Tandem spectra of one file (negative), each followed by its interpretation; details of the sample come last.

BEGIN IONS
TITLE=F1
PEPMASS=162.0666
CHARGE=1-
91.0291 33
118.0193 23
118.0402 999 C6H4N3-
162.0667 560 C8H8N3O- (precursor)
END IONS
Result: Tentative composition C8H8N3O-. Estimated probability 0.72. Retention time: 100 s. CE 57.

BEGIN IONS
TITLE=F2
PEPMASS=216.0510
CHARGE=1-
70.0652 86 C4H8N-
75.0078 999 C2H3O3-
104.9462 51
114.0554 204 C5H8NO2-
140.0349 143 C6H6NO3-
END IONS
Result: C8H10NO6-; most likely C8H11NO6 as [M-H]-. No structure assigned. Likely class: Carboxylic acids and derivatives. Estimated probability 0.98. Retention time: 96 s. CE 57.
Structure candidates for C8H11NO6 [M-H]-, most likely first: O=C(O)COC(=O)N1CCCC1C(=O)O (in silico), p=0.15; none of these, p=0.85

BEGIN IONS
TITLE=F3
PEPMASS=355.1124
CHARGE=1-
68.9948 893 CF3-
81.8759 48
112.9849 999 C2F3O2-
272.2188 68
END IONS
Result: C13H18F3N2O6-; most likely C11H18N2O4 as [M+CF3COO]-. No structure assigned. Likely class: Carboxylic acids and derivatives. This ion alone may not settle the call. Estimated probability 0.93. Retention time: 99 s. CE 57.

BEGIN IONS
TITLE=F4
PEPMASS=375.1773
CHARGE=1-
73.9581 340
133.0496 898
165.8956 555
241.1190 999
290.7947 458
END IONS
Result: Unknown. Retention time: 98 s. CE 57.

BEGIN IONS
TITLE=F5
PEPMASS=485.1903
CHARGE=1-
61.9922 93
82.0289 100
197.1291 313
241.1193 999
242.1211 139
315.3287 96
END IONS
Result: No annotation. Retention time: 98 s. CE 57.

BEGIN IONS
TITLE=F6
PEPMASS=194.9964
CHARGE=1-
79.9566 46
80.9643 999 HO3S-
194.9965 476 C5H7O6S- (precursor)
END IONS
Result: C5H7O6S-; most likely C5H8O6S as [M-H]-. No structure assigned. Estimated probability 0.99. Retention time: 95 s. CE 57.
Structure candidates for C5H8O6S [M-H]-, most likely first: O=C(O)C(=O)CCCS(=O)(=O)O (in silico), p=0.07; 2-oxo-4-sulfopentanoic acid, CC(CC(=O)C(=O)O)S(=O)(=O)O, p=0.05; COC(=O)C(=O)CCS(=O)(=O)O (in silico), p=0.03; none of these, p=0.85

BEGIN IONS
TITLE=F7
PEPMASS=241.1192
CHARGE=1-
70.0287 38 C3H4NO-
82.0288 145 C4H4NO-
84.0442 15
111.0317 13
112.0394 44 C5H6NO2-
112.9134 10
127.0504 19 C5H7N2O2-
130.0867 56 C6H12NO2-
141.1026 103 C7H13N2O-
168.0892 19
169.1336 15
197.1292 418 C10H17N2O2-
241.1191 999 C11H17N2O4- (precursor)
END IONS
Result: C11H17N2O4-; most likely C11H18N2O4 as [M-H]-. No structure assigned. Likely class: Carboxylic acids and derivatives. Estimated probability 0.99. Retention time: 96 s. CE 57.
Structure candidates for C11H18N2O4 [M-H]-, most likely first: Pyroglutamylleucine, CC(C)CC(NC(=O)C1CCC(=O)N1)C(=O)O, p=0.41; PyroglutamylIsoleucine, CCC(C)C(NC(=O)C1CCC(=O)N1)C(=O)O, p=0.28; 2-[(5-oxopyrrolidine-2-carbonyl)amino]hexanoic acid, CCCCC(NC(=O)C1CCC(=O)N1)C(=O)O, p=0.05; none of these, p=0.26

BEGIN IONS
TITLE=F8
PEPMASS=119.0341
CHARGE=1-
59.0129 999 C2H3O2-
68.9204 42
73.0285 140 C3H5O2-
104.9304 43
119.0342 126 C4H7O4- (precursor)
END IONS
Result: Ion formula C4H7O4-; adduct and structure open. Estimated probability 0.94. Retention time: 96 s. CE 57.

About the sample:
Acquired on: Thermo Q Exactive HF hybrid Orbitrap
Medium: Brain Heart Infusion
Dose: 20 µM
Treatment: Tripelennaminehydrochloride
Run type: medium control
Material: bacterial growth medium
Dataset: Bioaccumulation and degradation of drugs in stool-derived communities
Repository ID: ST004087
